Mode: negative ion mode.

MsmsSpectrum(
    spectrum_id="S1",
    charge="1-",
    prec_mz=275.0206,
    ms2=[(275.0204, 100, "C13H7O7- precursor"), (258.0168, 8), (257.0098, 15), (229.0144, 19), (219.0305, 3, "C11H7O5-"), (203.0348, 7, "C11H7O4-"), (201.0191, 7), (191.0343, 3, "C10H7O4-"), (175.0391, 3), (147.0447, 2)]
)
Composition C13H7O7-; not identified further. Energy setting: 27.5.

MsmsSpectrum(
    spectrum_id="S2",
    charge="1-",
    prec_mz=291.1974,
    ms2=[(291.1973, 100, "C18H27O3- precursor"), (273.1869, 5, "C18H25O2-"), (247.2072, 10, "C17H27O-"), (247.0250, 7), (166.1315, 1), (165.1280, 21, "C11H17O-"), (163.1122, 1, "C11H15O-"), (150.1044, 1), (148.0889, 1), (59.0126, 1)]
)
Likely formula C18H28O3 ([M-H]-, ion C18H27O3-). Energy setting: 27.5.
Ranked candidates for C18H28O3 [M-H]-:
8-[3-oxo-2-[(E)-pent-2-enyl]cyclopenten-1-yl]octanoic acid, CCC=CCC1=C(CCCCCCCC(=O)O)CCC1=O: 28%
10-OPDA, CCC=CCC1C=CC(=O)C1CCCCCCCC(=O)O: 12%
CCCCC=CC1CCC(=O)C1CC=CCCCC(=O)O: 4%
something else: 56%

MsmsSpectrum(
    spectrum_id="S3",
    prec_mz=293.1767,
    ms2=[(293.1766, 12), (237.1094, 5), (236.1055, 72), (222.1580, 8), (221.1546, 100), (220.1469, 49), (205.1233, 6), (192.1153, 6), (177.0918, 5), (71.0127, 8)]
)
No annotation. Energy setting: 27.5.

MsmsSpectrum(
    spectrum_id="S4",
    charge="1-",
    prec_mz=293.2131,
    ms2=[(293.2130, 65, "C18H29O3- precursor"), (276.2061, 8), (275.2022, 100, "C18H27O2-"), (231.2123, 5, "C17H27-"), (185.1177, 4, "C10H17O3-"), (172.1057, 2), (171.1023, 63, "C9H15O3-"), (125.0962, 2), (121.1016, 35, "C9H13-"), (59.0125, 3)]
)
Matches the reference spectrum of FA 18:3;O: C18H30O3, ion [M-H]-. Energy setting: 27.5.

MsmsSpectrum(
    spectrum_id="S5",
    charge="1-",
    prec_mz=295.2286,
    ms2=[(295.2285, 100, "C18H31O3- precursor"), (278.2209, 4), (277.2178, 40, "C18H29O2-"), (183.1020, 3, "C10H15O3-"), (172.1056, 1), (171.1022, 31, "C9H15O3-"), (141.1273, 1), (125.0968, 1), (71.0129, 1), (59.0127, 7)]
)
Composition C18H31O3-; not identified further. Energy setting: 27.5.

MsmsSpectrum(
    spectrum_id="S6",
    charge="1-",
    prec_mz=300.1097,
    ms2=[(300.1098, 7, "C13H18NO7- precursor"), (139.0589, 3), (138.0554, 100, "C7H8NO2-"), (123.0319, 8), (89.0234, 2), (71.0127, 2), (59.0127, 4)]
)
Likely formula C13H19NO7 ([M-H]-, ion C13H18NO7-). Energy setting: 27.5.
Ranked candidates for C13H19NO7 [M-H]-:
CCC1=C(C)C(=O)N(C2OC(CO)C(O)C(O)C2O)C1=O: 33%
something else: 67%

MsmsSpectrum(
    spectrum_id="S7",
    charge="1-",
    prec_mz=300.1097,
    ms2=[(300.1096, 17, "C13H18NO7- precursor"), (180.0664, 6, "C9H10NO3-"), (167.0584, 2), (139.0588, 3), (138.0555, 100, "C7H8NO2-"), (123.0318, 5), (68.0130, 2), (59.0125, 3)]
)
Likely formula C13H19NO7 ([M-H]-, ion C13H18NO7-). Energy setting: 27.5.
Ranked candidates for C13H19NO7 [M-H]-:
CCC1=C(C)C(=O)N(C2OC(CO)C(O)C(O)C2O)C1=O: 33%
something else: 67%

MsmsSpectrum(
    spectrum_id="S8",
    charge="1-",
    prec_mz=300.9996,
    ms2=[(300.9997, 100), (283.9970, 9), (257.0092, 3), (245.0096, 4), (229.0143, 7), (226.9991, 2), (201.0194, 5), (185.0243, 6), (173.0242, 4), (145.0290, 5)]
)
Neutral formula C14H6O8 ([M-H]-); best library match Ellagic acid, SMILES O=c1oc2c(O)c(O)cc3c(=O)oc4c(O)c(O)cc1c4c23. Energy setting: 27.5.

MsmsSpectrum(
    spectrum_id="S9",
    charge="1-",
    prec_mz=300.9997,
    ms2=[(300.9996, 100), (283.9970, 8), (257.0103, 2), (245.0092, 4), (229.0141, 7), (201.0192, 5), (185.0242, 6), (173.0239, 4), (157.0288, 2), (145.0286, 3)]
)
Putatively Ellagic acid (C14H6O8, [M-H]-): O=c1oc2c(O)c(O)cc3c(=O)oc4c(O)c(O)cc1c4c23. Energy setting: 27.5.

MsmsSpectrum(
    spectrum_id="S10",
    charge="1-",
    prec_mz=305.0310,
    ms2=[(305.0311, 54, "C14H9O8- precursor"), (274.0082, 6), (273.0047, 100), (245.0094, 45), (217.0142, 51), (201.0191, 7), (189.0190, 13), (173.0240, 6), (161.0238, 10, "C9H5O3-"), (145.0290, 7, "C9H5O2-")]
)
Composition C14H9O8-; not identified further. Energy setting: 27.5.

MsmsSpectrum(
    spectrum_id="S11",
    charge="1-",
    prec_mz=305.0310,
    ms2=[(305.0323, 6, "C14H9O8- precursor"), (274.0076, 7), (273.0047, 100), (245.0093, 28), (244.0017, 11), (217.0143, 17), (216.0065, 8), (189.0191, 13), (161.0241, 6, "C9H5O3-"), (133.0289, 7, "C8H5O2-")]
)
Composition C14H9O8-; not identified further. Energy setting: 27.5.

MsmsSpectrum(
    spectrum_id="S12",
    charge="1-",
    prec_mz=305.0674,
    ms2=[(305.0677, 100, "C15H13O7- precursor"), (161.0239, 19, "C9H5O3-"), (139.0031, 20), (137.0238, 29, "C7H5O3-"), (125.0237, 33, "C6H5O3-"), (123.0444, 14, "C7H7O2-"), (111.0079, 18, "C5H3O3-"), (109.0287, 27, "C6H5O2-"), (99.0078, 15), (96.9592, 22)]
)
Composition C15H13O7-; not identified further. Energy setting: 27.5.

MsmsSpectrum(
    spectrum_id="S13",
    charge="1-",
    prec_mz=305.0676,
    ms2=[(305.0674, 100, "C15H13O7- precursor"), (221.0461, 8, "C11H9O5-"), (219.0662, 19, "C12H11O4-"), (179.0349, 25, "C9H7O4-"), (167.0346, 21, "C8H7O4-"), (165.0188, 25, "C8H5O4-"), (139.0394, 25, "C7H7O3-"), (137.0238, 31, "C7H5O3-"), (125.0237, 100, "C6H5O3-"), (109.0286, 16)]
)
Composition C15H13O7-; not identified further. Energy setting: 27.5.

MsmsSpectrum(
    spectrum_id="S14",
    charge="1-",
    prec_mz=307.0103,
    ms2=[(263.0202, 50, "C12H7O7-"), (245.0094, 100), (219.0298, 12, "C11H7O5-"), (217.0142, 62), (191.0349, 10, "C10H7O4-"), (189.0191, 39), (163.0396, 15), (147.0446, 10), (145.0289, 16, "C9H5O2-"), (65.0021, 11)]
)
Likely formula C13H8O9 ([M-H]-, ion C13H7O9-). Energy setting: 27.5.

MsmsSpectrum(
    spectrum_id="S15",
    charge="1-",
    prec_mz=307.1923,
    ms2=[(307.1924, 54, "C18H27O4- precursor"), (289.1816, 100, "C18H25O3-"), (245.1913, 48, "C17H25O-"), (209.1185, 55, "C12H17O3-"), (191.1439, 19, "C13H19O-"), (185.1183, 22, "C10H17O3-"), (163.1125, 18, "C11H15O-"), (137.0967, 15, "C9H13O-"), (125.0967, 16, "C8H13O-"), (59.0127, 29)]
)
Likely formula C18H28O4 ([M-H]-, ion C18H27O4-). Energy setting: 27.5.

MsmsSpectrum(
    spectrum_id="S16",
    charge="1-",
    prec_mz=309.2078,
    ms2=[(309.2077, 6, "C18H29O4- precursor"), (292.2006, 9), (291.1973, 100, "C18H27O3-"), (211.1339, 60, "C12H19O3-"), (185.1181, 10, "C10H17O3-"), (171.1024, 11, "C9H15O3-"), (137.0966, 5, "C9H13O-"), (125.0964, 8, "C8H13O-"), (121.1015, 8, "C9H13-"), (59.0126, 10)]
)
Composition C18H29O4-; not identified further. Energy setting: 27.5.

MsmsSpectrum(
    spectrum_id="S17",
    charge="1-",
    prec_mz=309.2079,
    ms2=[(309.2078, 100, "C18H29O4- precursor"), (292.2005, 3), (291.1973, 39, "C18H27O3-"), (273.1860, 3, "C18H25O2-"), (247.2071, 5, "C17H27O-"), (240.1365, 2), (211.1341, 4, "C12H19O3-"), (181.1231, 4, "C11H17O2-"), (165.1279, 4, "C11H17O-"), (113.0962, 2)]
)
Composition C18H29O4-; not identified further. Energy setting: 27.5.

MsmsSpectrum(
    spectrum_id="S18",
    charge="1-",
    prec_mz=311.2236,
    ms2=[(311.2235, 100, "C18H31O4- precursor"), (293.2130, 14, "C18H29O3-"), (211.1335, 7, "C12H19O3-"), (201.1133, 7, "C10H17O4-"), (185.1181, 8, "C10H17O3-"), (183.1024, 3, "C10H15O3-"), (171.1023, 41, "C9H15O3-"), (139.1123, 7, "C9H15O-"), (127.1121, 4, "C8H15O-"), (59.0127, 19)]
)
Composition C18H31O4-; not identified further. Energy setting: 27.5.

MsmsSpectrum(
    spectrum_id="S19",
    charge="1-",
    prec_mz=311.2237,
    ms2=[(311.2235, 100, "C18H31O4- precursor"), (293.2134, 7, "C18H29O3-"), (251.1140, 1), (213.1501, 2, "C12H21O3-"), (195.1388, 11, "C12H19O2-"), (183.1387, 3, "C11H19O2-"), (167.1439, 4, "C11H19O-"), (149.0601, 1, "C9H9O2-"), (115.0757, 2, "C6H11O2-"), (59.0127, 7)]
)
Composition C18H31O4-; not identified further. Likely class: Fatty Acyls. Energy setting: 27.5.

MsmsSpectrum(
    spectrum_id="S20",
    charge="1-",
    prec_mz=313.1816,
    ms2=[(313.1817, 100, "C20H25O3- precursor"), (298.1579, 3, "C19H22O3-•"), (297.1503, 4, "C19H21O3-"), (283.1714, 1, "C19H23O2-"), (280.1483, 1), (241.1605, 1, "C17H21O-"), (199.1124, 1, "C14H15O-"), (197.0971, 1, "C14H13O-"), (71.0130, 1, "C3H3O2-"), (59.0128, 1)]
)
Composition C20H25O3-; not identified further. Energy setting: 27.5.

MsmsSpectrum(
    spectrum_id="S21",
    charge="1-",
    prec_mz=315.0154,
    ms2=[(315.0153, 100, "C15H7O8- precursor"), (287.0204, 95), (271.0255, 39), (259.0253, 23, "C13H7O6-"), (243.0304, 11, "C13H7O5-"), (242.0226, 9), (215.0354, 9, "C12H7O4-"), (214.0272, 8), (203.0349, 10), (187.0400, 8)]
)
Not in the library, but it fragments like Isodemethylwedelolactone (O=c1oc2c(O)cc(O)cc2c2oc3cc(O)c(O)cc3c12) offset by +15.9949 = +O. Ion C15H7O8-, neutral C15H8O8. Treat the relationship as a lead only. Energy setting: 27.5.

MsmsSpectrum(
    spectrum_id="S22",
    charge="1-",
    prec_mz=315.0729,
    ms2=[(315.0728, 46, "C13H15O9- precursor"), (153.0188, 17, "C7H5O4-"), (152.0109, 54, "C7H4O4-•"), (109.0288, 23, "C6H5O2-"), (108.0208, 100, "C6H4O2-•")]
)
Likely formula C13H16O9 ([M-H]-, ion C13H15O9-). Energy setting: 27.5.
Ranked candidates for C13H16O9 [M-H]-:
gentisic acid 5-O-beta-glucoside, O=C(O)c1cc(OC2OC(CO)C(O)C(O)C2O)ccc1O: 15%
Protocatechuic acid 4-O-beta-glucoside, O=C(O)c1ccc(OC2OC(CO)C(O)C(O)C2O)c(O)c1: 4%
2,3-dihydroxybenzoic acid 3-O-glucoside, O=C(O)c1cccc(OC2OC(CO)C(O)C(O)C2O)c1O: 3%
2,5-dihydroxybenzoic acid 2-O-glucoside, O=C(O)c1cc(O)ccc1OC1OC(CO)C(O)C(O)C1O: 3%
something else: 75%

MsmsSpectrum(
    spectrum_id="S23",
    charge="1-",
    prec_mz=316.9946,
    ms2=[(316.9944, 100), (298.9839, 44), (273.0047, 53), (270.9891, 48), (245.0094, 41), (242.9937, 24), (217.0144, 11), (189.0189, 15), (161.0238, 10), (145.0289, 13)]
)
Composition C14H5O9-; not identified further. Energy setting: 27.5.

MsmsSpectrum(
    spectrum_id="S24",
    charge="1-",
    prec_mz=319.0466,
    ms2=[(301.0358, 10, "C15H9O7-"), (193.0140, 100, "C9H5O5-"), (191.0347, 15, "C10H7O4-"), (178.9983, 13), (175.0033, 22), (165.0189, 11, "C8H5O4-"), (153.0188, 9, "C7H5O4-"), (151.0032, 12), (125.0237, 54, "C6H5O3-"), (57.0334, 9)]
)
Composition C15H11O8-; not identified further. Energy setting: 27.5.

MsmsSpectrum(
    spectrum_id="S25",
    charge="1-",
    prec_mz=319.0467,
    ms2=[(319.0460, 67, "C15H11O8- precursor"), (301.0367, 37, "C15H9O7-"), (217.0143, 47), (193.0139, 36, "C9H5O5-"), (191.0350, 58, "C10H7O4-"), (177.0191, 100, "C9H5O4-"), (153.0188, 76, "C7H5O4-"), (141.0187, 80, "C6H5O4-"), (137.0238, 40, "C7H5O3-"), (125.0238, 99, "C6H5O3-")]
)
Composition C15H11O8-; not identified further. Energy setting: 27.5.

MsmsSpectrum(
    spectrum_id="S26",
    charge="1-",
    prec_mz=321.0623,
    ms2=[(321.0622, 67, "C15H13O8- precursor"), (153.0188, 100, "C7H5O4-"), (149.0239, 49, "C8H5O3-"), (141.0187, 31, "C6H5O4-"), (139.0030, 32), (137.0238, 47, "C7H5O3-"), (125.0237, 85, "C6H5O3-"), (111.0079, 53, "C5H3O3-"), (109.0287, 79, "C6H5O2-"), (85.0284, 27)]
)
Composition C15H13O8-; not identified further. Energy setting: 27.5.

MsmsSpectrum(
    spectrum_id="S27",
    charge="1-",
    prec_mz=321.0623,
    ms2=[(321.0613, 21, "C15H13O8- precursor"), (177.0192, 11, "C9H5O4-"), (169.0138, 100, "C7H5O5-"), (167.0349, 6, "C8H7O4-"), (153.0185, 7), (139.0032, 6), (137.0239, 8, "C7H5O3-"), (125.0237, 62, "C6H5O3-"), (109.0286, 6), (59.0126, 8)]
)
Composition C15H13O8-; not identified further. Energy setting: 27.5.

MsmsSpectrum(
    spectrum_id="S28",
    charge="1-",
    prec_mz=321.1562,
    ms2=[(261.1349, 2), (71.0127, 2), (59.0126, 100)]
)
Neutral formula C12H22O6 ([M+CH3COO]-); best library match Glucopyranoside, (3Z)-3-hexen-1-yl, SMILES CCC=CCCOC1OC(CO)C(O)C(O)C1O. No standard was run, so an isomer is possible. Energy setting: 27.5.

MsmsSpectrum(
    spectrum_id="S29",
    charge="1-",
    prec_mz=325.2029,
    ms2=[(325.2026, 56, "C18H29O5- precursor"), (307.1923, 100, "C18H27O4-"), (289.1821, 9, "C18H25O3-"), (209.1184, 70, "C12H17O3-"), (197.1181, 19, "C11H17O3-"), (185.1182, 19, "C10H17O3-"), (171.1023, 11, "C9H15O3-"), (153.0918, 13, "C9H13O2-"), (127.0757, 16, "C7H11O2-"), (59.0127, 29)]
)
Likely formula C18H30O5 ([M-H]-, ion C18H29O5-). Energy setting: 27.5.

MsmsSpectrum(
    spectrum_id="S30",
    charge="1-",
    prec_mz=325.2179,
    ms2=[(325.2179, 100, "C22H29O2- precursor"), (183.0117, 11), (164.1157, 6), (163.1123, 99, "C11H15O-"), (150.0999, 4), (149.0966, 94, "C10H13O-"), (59.0126, 7)]
)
Likely formula C22H30O2 ([M-H]-, ion C22H29O2-). Energy setting: 27.5.
Ranked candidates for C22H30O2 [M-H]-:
Cc1cc(Cc2cc(C)cc(C(C)(C)C)c2O)c(O)c(C(C)C)c1: 19%
Cc1cc(Cc2cccc(C(C)(C)C)c2O)c(O)c(C(C)(C)C)c1: 5%
Cc1cc(Cc2cc(C(C)(C)C)ccc2O)c(O)c(C(C)(C)C)c1: 4%
Cc1cc(O)c(C(C)C)cc1Cc1cc(C(C)(C)C)c(O)cc1C: 3%
Cc1cc(C(C)(C)C)cc(Cc2cc(C(C)(C)C)ccc2O)c1O (in silico): 3%
something else: 66%

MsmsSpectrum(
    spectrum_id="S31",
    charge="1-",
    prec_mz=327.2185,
    ms2=[(327.2185, 100, "C18H31O5- precursor"), (291.1975, 3, "C18H27O3-"), (239.1299, 2, "C13H19O4-"), (229.1447, 13, "C12H21O4-"), (221.1189, 4), (211.1340, 23, "C12H19O3-"), (183.1390, 4, "C11H19O2-"), (171.1023, 19, "C9H15O3-"), (97.0650, 5, "C6H9O-"), (85.0285, 8)]
)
Lipid FA 18:2;O3 (C18H32O5, [M-H]-), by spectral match. Energy setting: 27.5.

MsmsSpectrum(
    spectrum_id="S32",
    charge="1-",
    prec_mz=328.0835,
    ms2=[(328.0834, 100, "C17H14NO6- precursor"), (301.0723, 36, "C16H13O6-"), (257.0823, 16, "C15H13O4-"), (215.0713, 36, "C13H11O3-"), (165.0188, 14, "C8H5O4-"), (151.0394, 14, "C8H7O3-"), (149.0238, 13, "C8H5O3-"), (137.0238, 29, "C7H5O3-"), (125.0237, 18, "C6H5O3-"), (109.0287, 27, "C6H5O2-")]
)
Likely formula C17H15NO6 ([M-H]-, ion C17H14NO6-). Energy setting: 27.5.

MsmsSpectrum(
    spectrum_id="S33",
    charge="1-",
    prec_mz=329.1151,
    ms2=[(329.1148, 100, "C17H17N2O5- precursor"), (311.1041, 10, "C17H15N2O4-"), (285.1251, 69, "C16H17N2O3-"), (257.0938, 8, "C14H13N2O3-"), (193.0378, 42, "C9H7NO4-•"), (162.0555, 71, "C9H8NO2-"), (161.0477, 30, "C9H7NO2-•"), (160.0399, 15, "C9H6NO2-"), (134.0604, 32, "C8H8NO-"), (132.0448, 23, "C8H6NO-")]
)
Likely formula C17H18N2O5 ([M-H]-, ion C17H17N2O5-). Energy setting: 27.5.

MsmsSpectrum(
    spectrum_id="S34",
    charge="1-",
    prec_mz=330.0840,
    ms2=[(330.0837, 22, "C13H16NO9- precursor"), (169.0333, 4), (168.0298, 100, "C7H6NO4-"), (167.0220, 3), (138.0317, 6), (137.0238, 3)]
)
Likely formula C13H17NO9 ([M-H]-, ion C13H16NO9-). Energy setting: 27.5.

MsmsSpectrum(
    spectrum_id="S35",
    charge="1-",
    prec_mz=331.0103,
    ms2=[(331.0102, 23, "C15H7O9- precursor"), (288.0233, 7), (287.0203, 100), (259.0252, 32, "C13H7O6-"), (231.0301, 20, "C12H7O5-"), (215.0349, 4, "C12H7O4-"), (203.0348, 24), (187.0399, 6), (175.0399, 5), (159.0443, 7)]
)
Composition C15H7O9-; not identified further. Energy setting: 27.5.

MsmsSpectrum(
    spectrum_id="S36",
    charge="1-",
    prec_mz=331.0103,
    ms2=[(331.0101, 89, "C15H7O9- precursor"), (303.0151, 38), (259.0251, 24, "C13H7O6-"), (203.0350, 18), (178.9982, 100), (151.0033, 89), (137.0240, 18), (123.0080, 60), (107.0130, 18), (95.0130, 16)]
)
Composition C15H7O9-; not identified further. Energy setting: 27.5.

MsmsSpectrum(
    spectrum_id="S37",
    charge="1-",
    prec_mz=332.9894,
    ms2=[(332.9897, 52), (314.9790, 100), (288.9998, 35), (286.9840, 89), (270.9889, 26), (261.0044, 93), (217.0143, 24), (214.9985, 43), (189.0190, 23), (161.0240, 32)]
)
Composition C14H5O10-; not identified further. Energy setting: 27.5.

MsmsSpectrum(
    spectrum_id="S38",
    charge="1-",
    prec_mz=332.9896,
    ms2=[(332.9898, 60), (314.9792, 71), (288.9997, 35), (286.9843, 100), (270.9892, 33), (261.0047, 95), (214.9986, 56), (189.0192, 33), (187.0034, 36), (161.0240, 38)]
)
Composition C14H5O10-; not identified further. Energy setting: 27.5.

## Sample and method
Source given for the study: Vernicia fordii
Instrument: Q Exactive
Study: Reference metabolome of Vernicia fordii, several tissues, redundant spectra removed
